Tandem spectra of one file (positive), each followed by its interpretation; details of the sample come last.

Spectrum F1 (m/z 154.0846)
MINOR (4-15%): 56.048 [C3H6N+ (loss of C5H6O2)]	66.986	67.932	80.050	81.051	81.069 [C6H9+ (loss of C2H3NO2)]	122.902	137.077
MAJOR (15-50%): 56.964	109.086	136.897	154.083 [C8H12NO2+ precursor]
DOMINANT (50-100%): 108.079 [C7H10N+ (loss of CH2O2)]	136.075 [C8H10NO+ (loss of H2O)]
Interpretation: Composition C8H12NO2+; not identified further. RT = 2.8 min

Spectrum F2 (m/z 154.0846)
MAJOR (15-50%): 64.031 [C5H4+•]	77.039	78.032	91.053 [C7H7+ (loss of CH5NO2)]	95.051	106.065 [C7H8N+ (loss of CH4O2)]	120.902	134.014	136.894	138.900
DOMINANT (50-100%): 79.053 [C6H7+ (loss of C2H5NO2)]	80.048 [C5H6N+ (loss of C3H6O2)]	93.057 [C6H7N+•]	108.079 [C7H10N+ (loss of CH2O2)]
Interpretation: Composition C8H12NO2+; not identified further. RT = 2.8 min

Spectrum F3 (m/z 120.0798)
MINOR (4-15%): 65.074	77.066	77.090	80.085
MAJOR (15-50%): 51.023 [C4H3+ (loss of C4H7N)]	54.006	54.034 [C3H4N+ (loss of C5H6)]	55.933	59.929	80.048 [C5H6N+ (loss of C3H4)]
DOMINANT (50-100%): 52.031	65.037 [C5H5+ (loss of C3H5N)]	77.038 [C6H5+ (loss of C2H5N)]	92.049 [C6H6N+ (loss of C2H4)]
Interpretation: Composition C8H10N+; not identified further. RT = 3.4 min

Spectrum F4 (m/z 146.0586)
MINOR (4-15%): 77.088	90.068	102.043
MAJOR (15-50%): 51.023 [C4H3+ (loss of C5H5NO)]	56.964	63.941	72.935	84.082
DOMINANT (50-100%): 65.038 [C5H5+ (loss of C4H3NO)]	77.038 [C6H5+ (loss of C3H3NO)]
Interpretation: Composition C9H8NO+; not identified further. RT = 4.2 min

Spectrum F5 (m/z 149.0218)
MINOR (4-15%): 60.985	79.054	80.024	88.013	91.054	92.900	93.032 [C6H5O+ (loss of C2O2)]	94.036	94.062	109.064
MAJOR (15-50%): 77.038 [C6H5+ (loss of C2O3)]	121.026	135.030
DOMINANT (50-100%): 65.039 [C5H5+ (loss of C3O3)]
Interpretation: Composition C8H5O3+; not identified further. RT = 4.7 min

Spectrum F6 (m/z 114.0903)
MINOR (4-15%): 55.020	57.022	68.049 [C4H6N+ (loss of C2H6O)]	72.937	86.095 [C5H12N+ (loss of CO)]	97.066
MAJOR (15-50%): 53.039 [C4H5+ (loss of C2H7NO)]	69.070 [C5H9+ (loss of CH3NO)]	72.082	77.037	79.053 [C6H7+ (loss of H2O + NH3)]
DOMINANT (50-100%): 55.054 [C4H7+ (loss of C2H5NO)]	96.080 [C6H10N+ (loss of H2O)]	114.090 [C6H12NO+ precursor]
Interpretation: Composition C6H12NO+; not identified further. RT = 5.9 min

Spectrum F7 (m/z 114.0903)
MINOR (4-15%): 55.085	55.931	97.134
MAJOR (15-50%): 51.021	72.043 [C3H6NO+ (loss of C3H6)]	72.935	77.038	84.042
DOMINANT (50-100%): 55.054 [C4H7+ (loss of C2H5NO)]
Interpretation: C6H12NO+; most likely C6H11NO as [M+H]+. No structure assigned. RT = 5.9 min

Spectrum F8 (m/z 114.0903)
MINOR (4-15%): 54.926	56.018	71.082
MAJOR (15-50%): 55.054 [C4H7+ (loss of C2H5NO)]	72.933	77.038	79.053 [C6H7+ (loss of H2O + NH3)]	114.090 [C6H12NO+ precursor]
DOMINANT (50-100%): 69.069 [C5H9+ (loss of CH3NO)]
Interpretation: Composition C6H12NO+; not identified further. RT = 6.1 min

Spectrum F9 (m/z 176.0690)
MINOR (4-15%): 78.046 [C6H6+•]	80.013 [C4H2NO+ (loss of C6H8O)]	95.048 [C6H7O+ (loss of C4H3NO)]	105.054	108.042	134.052	157.878
MAJOR (15-50%): 116.047	132.043 [C8H6NO+ (loss of C2H4O)]
DOMINANT (50-100%): 79.041 [C5H5N+•]	133.050 [C8H7NO+•]
Interpretation: C10H10NO2+; most likely C10H9NO2 as [M+H]+. No structure assigned. RT = 6.4 min

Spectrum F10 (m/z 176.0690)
MINOR (4-15%): 56.965	66.044	71.952	72.937	79.041 [C5H5N+•]	80.049 [C5H6N+ (loss of C5H4O2)]	97.005	104.051	106.040 [C7H6O+•]	116.046	144.040
MAJOR (15-50%): 105.051
DOMINANT (50-100%): 132.042 [C8H6NO+ (loss of C2H4O)]	133.050 [C8H7NO+•]
Interpretation: C10H10NO2+; most likely C10H9NO2 as [M+H]+. No structure assigned. RT = 6.4 min

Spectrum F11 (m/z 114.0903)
TRACE (0-4%): 69.103
MINOR (4-15%): 53.918	67.932
MAJOR (15-50%): 55.017 [C3H3O+ (loss of C3H9N)]	59.049 [C3H7O+ (loss of C3H5N)]	67.054 [C5H7+ (loss of CH5NO)]	68.941	70.072	72.936	72.986	79.054 [C6H7+ (loss of H2O + NH3)]	97.007
DOMINANT (50-100%): 69.069 [C5H9+ (loss of CH3NO)]	114.090 [C6H12NO+ precursor]
Interpretation: Composition C6H12NO+; not identified further. RT = 6.5 min

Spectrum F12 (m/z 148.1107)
MINOR (4-15%): 79.051	93.031	94.065 [C6H8N+ (loss of C4H6)]	107.085 [C8H11+ (loss of C2H3N)]	117.055	119.067	120.082	132.078	136.089
MAJOR (15-50%): 65.038 [C5H5+ (loss of C5H9N)]	91.053 [C7H7+ (loss of C3H7N)]	121.028	133.087
DOMINANT (50-100%): 148.111 [C10H14N+ precursor]
Interpretation: Composition C10H14N+; not identified further. RT = 7.8 min.
Candidates for C10H15NO [M+H-H2O]+, with the chance of each: Ubine, CN(C)CC(O)c1ccccc1, p=17% | none of these, p=83%

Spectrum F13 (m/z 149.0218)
MINOR (4-15%): 50.059	59.086	65.073	91.103	97.031	105.066
MAJOR (15-50%): 51.021 [C4H3+ (loss of C4H2O3)]	57.933	67.053	77.038 [C6H5+ (loss of C2O3)]	91.052	95.046	132.900
DOMINANT (50-100%): 65.038 [C5H5+ (loss of C3O3)]
Interpretation: Composition C8H5O3+; not identified further. RT = 8.9 min

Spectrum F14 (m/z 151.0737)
MINOR (4-15%): 51.024	56.966	63.024	64.024	65.072	77.038 [C6H5+ (loss of C3H6O2)]	78.995	79.053 [C6H7+ (loss of C3H4O2)]	81.033 [C5H5O+ (loss of C4H6O)]	91.052	107.047
DOMINANT (50-100%): 65.038 [C5H5+ (loss of C4H6O2)]
Interpretation: Composition C9H11O2+; not identified further. RT = 9.9 min

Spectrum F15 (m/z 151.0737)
MINOR (4-15%): 54.987	72.051	106.944	109.063 [C7H9O+ (loss of C2H2O)]	115.051	120.899	125.059 [C7H9O2+ (loss of C2H2)]	137.022
MAJOR (15-50%): 65.039 [C5H5+ (loss of C4H6O2)]	77.039 [C6H5+ (loss of C3H6O2)]	80.061	92.057	96.936
DOMINANT (50-100%): 91.053 [C7H7+ (loss of C2H4O2)]
Interpretation: C9H11O2+; most likely C9H10O2 as [M+H]+. No structure assigned. RT = 10.0 min.
Candidates for C9H10O2 [M+H]+, with the chance of each: p-Tolyl acetate, CC(=O)Oc1ccc(C)cc1, p=17% | 2-Methoxy-4-vinylphenol, C=Cc1ccc(O)c(OC)c1, p=5% | 2'-methoxyacetophenone, COc1ccccc1C(C)=O, p=4% | none of these, p=74%

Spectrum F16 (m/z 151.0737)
MINOR (4-15%): 55.053	56.963	63.020	66.003	67.054 [C5H7+ (loss of C4H4O2)]	79.054 [C6H7+ (loss of C3H4O2)]	82.042	91.053 [C7H7+ (loss of C2H4O2)]	94.039	107.045	108.055 [C7H8O+•]	122.903
MAJOR (15-50%): 77.038 [C6H5+ (loss of C3H6O2)]
DOMINANT (50-100%): 65.038 [C5H5+ (loss of C4H6O2)]
Interpretation: Composition C9H11O2+; not identified further. RT = 10.0 min

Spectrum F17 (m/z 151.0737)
MINOR (4-15%): 65.073	76.088	91.118	140.981
MAJOR (15-50%): 55.054 [C4H7+ (loss of C5H4O2)]	65.041	84.955	92.059	97.008	111.043 [C6H7O2+ (loss of C3H4)]	124.989	135.043 [C8H7O2+ (loss of CH4)]
DOMINANT (50-100%): 91.053 [C7H7+ (loss of C2H4O2)]	119.047 [C8H7O+ (loss of CH4O)]
Interpretation: C9H11O2+; most likely C9H10O2 as [M+H]+. No structure assigned. RT = 10.1 min.
Candidates for C9H10O2 [M+H]+, with the chance of each: 2-Methoxy-4-vinylphenol, C=Cc1ccc(O)c(OC)c1, p=44% | Methyl p-toluate, COC(=O)c1ccc(C)cc1, p=6% | none of these, p=50%

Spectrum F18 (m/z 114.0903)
MINOR (4-15%): 55.085	56.997	69.068	74.935
DOMINANT (50-100%): 54.032 [C3H4N+ (loss of C3H8O)]	55.054 [C4H7+ (loss of C2H5NO)]	56.941	56.964	65.038 [C5H5+ (loss of CH7NO)]	67.934	69.032 [C4H5O+ (loss of C2H7N)]
Interpretation: C6H12NO+; most likely C6H11NO as [M+H]+. No structure assigned. RT = 10.7 min.
Candidates for C6H11NO [M+H]+, with the chance of each: Caprolactam, OC1=NCCCCC1, p=30% | 1-methoxy-2-methylbuta-1,3-dien-1-amine, C=CC(C)=C(N)OC, p=6% | 4-propyl-2,3-dihydro-1,2-oxazole, CCCC1=CONC1, p=6% | none of these, p=58%

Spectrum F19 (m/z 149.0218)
MINOR (4-15%): 108.019 [C6H4O2+•]	124.892	129.077	149.020
MAJOR (15-50%): 64.997	67.054	78.994	79.948	80.991	105.034 [C7H5O+ (loss of CO2)]	107.080	133.013
DOMINANT (50-100%): 65.038 [C5H5+ (loss of C3O3)]	121.026 [C7H5O2+ (loss of CO)]
Interpretation: Composition C8H5O3+; not identified further. RT = 14.2 min

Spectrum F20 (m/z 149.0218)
MINOR (4-15%): 56.964	78.997	80.024 [C5H4O+•]	80.945	91.053	93.033 [C6H5O+ (loss of C2O2)]	94.065	123.064	133.010
MAJOR (15-50%): 77.037 [C6H5+ (loss of C2O3)]	105.032 [C7H5O+ (loss of CO2)]
DOMINANT (50-100%): 65.038 [C5H5+ (loss of C3O3)]	121.027 [C7H5O2+ (loss of CO)]	149.023 [C8H5O3+ precursor]
Interpretation: Composition C8H5O3+; not identified further. RT = 15.9 min

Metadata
Species: Brachypodium distachyon and Pseudomonas fluorescens
Acquired on: 6520 Quadrupole Time-of-Flight LC/MS
Preparation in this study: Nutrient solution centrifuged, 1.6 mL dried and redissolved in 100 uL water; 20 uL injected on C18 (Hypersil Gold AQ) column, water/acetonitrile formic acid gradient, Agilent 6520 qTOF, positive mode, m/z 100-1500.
Strain: Bd21 and SBW25
Material: plant growth solution
Data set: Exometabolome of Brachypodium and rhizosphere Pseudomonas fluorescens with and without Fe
